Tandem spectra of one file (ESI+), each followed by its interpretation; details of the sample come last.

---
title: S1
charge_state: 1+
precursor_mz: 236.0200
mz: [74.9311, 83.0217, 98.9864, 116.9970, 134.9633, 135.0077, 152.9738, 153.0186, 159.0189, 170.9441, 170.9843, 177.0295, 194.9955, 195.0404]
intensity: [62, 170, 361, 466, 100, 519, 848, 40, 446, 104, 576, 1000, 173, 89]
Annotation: No confident match or formula. It comes off at 308 s.

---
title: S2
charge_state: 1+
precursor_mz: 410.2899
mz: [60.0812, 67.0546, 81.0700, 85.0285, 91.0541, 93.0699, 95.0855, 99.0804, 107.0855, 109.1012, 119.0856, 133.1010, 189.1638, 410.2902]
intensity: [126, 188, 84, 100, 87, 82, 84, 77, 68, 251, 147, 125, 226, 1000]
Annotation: The ion is C23H40NO5+. It comes off at 309 s.

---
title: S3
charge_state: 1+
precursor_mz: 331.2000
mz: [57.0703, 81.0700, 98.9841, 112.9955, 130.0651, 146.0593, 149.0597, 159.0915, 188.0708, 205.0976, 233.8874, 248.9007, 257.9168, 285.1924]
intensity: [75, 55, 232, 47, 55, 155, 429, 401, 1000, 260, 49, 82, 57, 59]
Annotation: C19H26N2O3, [M+H]+: Trp-C8:0 or an isomer (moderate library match). CCCCCCCC(=O)NC(Cc1c[nH]c2ccccc12)C(=O)O. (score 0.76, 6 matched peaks). It comes off at 314 s.

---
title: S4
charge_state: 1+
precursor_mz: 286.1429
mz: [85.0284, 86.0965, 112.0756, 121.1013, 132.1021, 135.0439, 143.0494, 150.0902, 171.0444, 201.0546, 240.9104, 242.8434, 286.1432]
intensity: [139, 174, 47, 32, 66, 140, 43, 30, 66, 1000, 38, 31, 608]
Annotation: The ion is C17H20NO3+. Possibly formed in the source. It comes off at 318 s.

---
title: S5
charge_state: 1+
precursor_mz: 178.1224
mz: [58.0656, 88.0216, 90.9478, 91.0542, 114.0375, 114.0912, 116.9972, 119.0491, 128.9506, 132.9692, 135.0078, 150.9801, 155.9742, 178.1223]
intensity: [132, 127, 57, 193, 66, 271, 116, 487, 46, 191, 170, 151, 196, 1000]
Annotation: Assigned ions: 119.0491 C8H7O+, 114.0912 C6H12NO+, 91.0542 C7H7+, 58.0656 C3H8N+. C11H16NO+; most likely C11H15NO as [M+H]+. No structure assigned. It comes off at 319 s.

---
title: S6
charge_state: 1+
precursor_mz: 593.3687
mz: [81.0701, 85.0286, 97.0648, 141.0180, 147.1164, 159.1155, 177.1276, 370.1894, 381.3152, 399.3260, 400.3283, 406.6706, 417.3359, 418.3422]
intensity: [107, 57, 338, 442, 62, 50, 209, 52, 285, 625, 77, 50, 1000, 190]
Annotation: Fragments: 417.3359 C27H45O3+, 399.3260 C27H43O2+. C33H53O9+; most likely C33H52O9 as [M+H]+. No structure assigned. Likely class: Steroids and steroid derivatives. It comes off at 325 s.

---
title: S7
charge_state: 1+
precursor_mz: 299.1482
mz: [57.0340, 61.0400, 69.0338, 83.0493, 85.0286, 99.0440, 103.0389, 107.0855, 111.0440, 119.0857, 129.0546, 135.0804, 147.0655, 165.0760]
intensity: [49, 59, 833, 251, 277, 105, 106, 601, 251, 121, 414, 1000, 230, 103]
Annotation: C15H23O6+; most likely C15H22O6 as [M+H]+. No structure assigned. It comes off at 330 s.
Chance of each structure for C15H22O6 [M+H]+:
  Cc1ccc(C2OCC(O)C(C(O)C(O)CO)O2)cc1C: 0.14
  Cc1ccc(C2OC(CO)C(O)C(C(O)CO)O2)cc1C: 0.11
  Cc1ccc(C2OCC(O)C(C(O)C(O)CO)O2)c(C)c1: 0.05
  none of these: 0.70

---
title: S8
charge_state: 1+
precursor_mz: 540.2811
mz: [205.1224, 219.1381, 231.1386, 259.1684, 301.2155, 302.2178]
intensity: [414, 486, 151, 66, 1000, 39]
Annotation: C27H42NO10+; most likely C27H38O10 as [M+NH4]+. No structure assigned. Likely class: Prenol lipids. It comes off at 332 s.

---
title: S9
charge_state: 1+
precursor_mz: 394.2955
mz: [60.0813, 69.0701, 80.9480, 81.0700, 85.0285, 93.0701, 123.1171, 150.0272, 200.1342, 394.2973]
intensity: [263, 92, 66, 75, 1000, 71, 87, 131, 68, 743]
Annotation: The ion is C23H40NO4+. Likely class: Fatty Acyls. It comes off at 335 s.

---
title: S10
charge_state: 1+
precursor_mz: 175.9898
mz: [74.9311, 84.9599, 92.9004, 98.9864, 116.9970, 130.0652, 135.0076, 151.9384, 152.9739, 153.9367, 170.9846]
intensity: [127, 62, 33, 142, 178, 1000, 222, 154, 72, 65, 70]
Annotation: Unassigned. It comes off at 335 s.

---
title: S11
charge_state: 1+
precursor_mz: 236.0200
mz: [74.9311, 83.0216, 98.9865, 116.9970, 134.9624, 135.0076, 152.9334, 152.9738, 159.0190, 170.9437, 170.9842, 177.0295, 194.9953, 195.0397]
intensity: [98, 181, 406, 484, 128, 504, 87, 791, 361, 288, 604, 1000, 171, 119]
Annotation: Unknown. It comes off at 338 s.

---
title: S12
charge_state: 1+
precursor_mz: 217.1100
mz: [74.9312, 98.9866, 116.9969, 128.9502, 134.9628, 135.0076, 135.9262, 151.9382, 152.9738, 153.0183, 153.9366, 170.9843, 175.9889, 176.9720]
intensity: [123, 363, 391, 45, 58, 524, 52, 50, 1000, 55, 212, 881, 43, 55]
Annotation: Unassigned. It comes off at 339 s.

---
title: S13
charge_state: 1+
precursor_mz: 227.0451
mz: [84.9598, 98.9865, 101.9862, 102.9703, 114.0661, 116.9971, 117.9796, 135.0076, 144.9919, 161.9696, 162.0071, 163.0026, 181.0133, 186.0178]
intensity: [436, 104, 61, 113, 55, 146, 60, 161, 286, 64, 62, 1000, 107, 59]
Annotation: Unassigned. It comes off at 343 s.

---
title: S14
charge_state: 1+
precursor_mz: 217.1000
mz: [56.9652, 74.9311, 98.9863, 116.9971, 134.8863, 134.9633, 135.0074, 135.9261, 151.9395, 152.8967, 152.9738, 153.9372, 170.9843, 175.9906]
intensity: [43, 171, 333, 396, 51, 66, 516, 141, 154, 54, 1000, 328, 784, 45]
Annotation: Unknown. It comes off at 369 s.

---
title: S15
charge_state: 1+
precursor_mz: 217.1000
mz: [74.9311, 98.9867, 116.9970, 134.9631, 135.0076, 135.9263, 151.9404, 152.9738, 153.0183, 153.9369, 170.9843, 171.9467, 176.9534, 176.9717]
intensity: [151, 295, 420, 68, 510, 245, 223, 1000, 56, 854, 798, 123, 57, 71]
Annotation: Unassigned. It comes off at 400 s.

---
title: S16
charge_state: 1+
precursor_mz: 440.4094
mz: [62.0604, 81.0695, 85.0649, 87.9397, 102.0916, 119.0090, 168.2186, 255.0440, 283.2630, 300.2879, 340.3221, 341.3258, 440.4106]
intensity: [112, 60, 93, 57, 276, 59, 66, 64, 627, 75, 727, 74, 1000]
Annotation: C27H54NO3+; most likely C27H53NO3 as [M+H]+. No structure assigned. It comes off at 408 s.
Chance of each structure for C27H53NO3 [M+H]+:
  CCCCCCCCCCCCCCCC(=O)OCCN1C(C)(C)CC(O)CC1(C)C (in silico): 0.20
  none of these: 0.80

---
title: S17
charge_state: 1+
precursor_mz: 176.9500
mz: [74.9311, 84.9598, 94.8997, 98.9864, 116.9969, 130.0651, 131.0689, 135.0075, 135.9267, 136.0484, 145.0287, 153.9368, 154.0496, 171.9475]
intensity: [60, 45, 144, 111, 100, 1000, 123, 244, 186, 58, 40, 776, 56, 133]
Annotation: Unknown. It comes off at 415 s.

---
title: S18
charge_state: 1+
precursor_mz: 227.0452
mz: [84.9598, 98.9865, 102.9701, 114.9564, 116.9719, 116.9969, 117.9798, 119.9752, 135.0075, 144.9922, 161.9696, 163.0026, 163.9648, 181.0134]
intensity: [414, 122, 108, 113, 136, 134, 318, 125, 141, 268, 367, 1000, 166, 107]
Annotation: Unassigned. It comes off at 419 s.

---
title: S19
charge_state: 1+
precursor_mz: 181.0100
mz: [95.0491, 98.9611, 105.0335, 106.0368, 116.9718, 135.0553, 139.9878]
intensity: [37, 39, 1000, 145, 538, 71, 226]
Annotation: Unassigned. It comes off at 482 s.

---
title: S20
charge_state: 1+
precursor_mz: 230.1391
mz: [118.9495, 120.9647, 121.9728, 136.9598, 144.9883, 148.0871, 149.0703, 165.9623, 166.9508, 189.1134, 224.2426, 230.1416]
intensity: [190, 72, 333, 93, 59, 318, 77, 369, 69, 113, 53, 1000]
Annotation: No annotation. It comes off at 532 s.

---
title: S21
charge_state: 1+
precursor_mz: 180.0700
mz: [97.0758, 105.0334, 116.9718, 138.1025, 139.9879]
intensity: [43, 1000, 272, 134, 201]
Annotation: Not annotated. It comes off at 657 s.

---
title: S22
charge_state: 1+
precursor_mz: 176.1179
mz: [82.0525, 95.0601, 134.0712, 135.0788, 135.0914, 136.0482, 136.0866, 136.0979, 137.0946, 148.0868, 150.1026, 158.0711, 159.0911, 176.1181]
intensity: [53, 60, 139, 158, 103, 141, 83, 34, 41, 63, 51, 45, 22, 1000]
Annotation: Peaks explained: 150.1026 C8H12N3+, 148.0868 C8H10N3+, 136.0866 C7H10N3+, 135.0914 C8H11N2+, 134.0712 C7H8N3+, 95.0601 C5H7N2+. The ion is C10H14N3+. It comes off at 703 s.

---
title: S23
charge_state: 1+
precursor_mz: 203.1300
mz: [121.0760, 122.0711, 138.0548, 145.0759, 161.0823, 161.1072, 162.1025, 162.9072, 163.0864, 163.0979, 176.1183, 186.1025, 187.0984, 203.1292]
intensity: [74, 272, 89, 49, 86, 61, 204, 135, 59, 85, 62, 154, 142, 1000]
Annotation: Peaks explained: 187.0984 C10H11N4+, 186.1025 C11H12N3+, 163.0979 C8H11N4+, 162.1025 C9H12N3+, 161.0823 C8H9N4+, 122.0711 C6H8N3+. The ion is C11H15N4+. It comes off at 705 s.

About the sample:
Sample origin: Homo sapiens
Instrument: Q Exactive
Preparation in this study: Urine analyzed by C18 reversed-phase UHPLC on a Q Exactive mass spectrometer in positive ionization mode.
Sample: method: C18 RP-UHPLC positive mode, Q Exactive; clinical group: type 1 diabetes; material: urine
Study: SEED Grants - - Urine
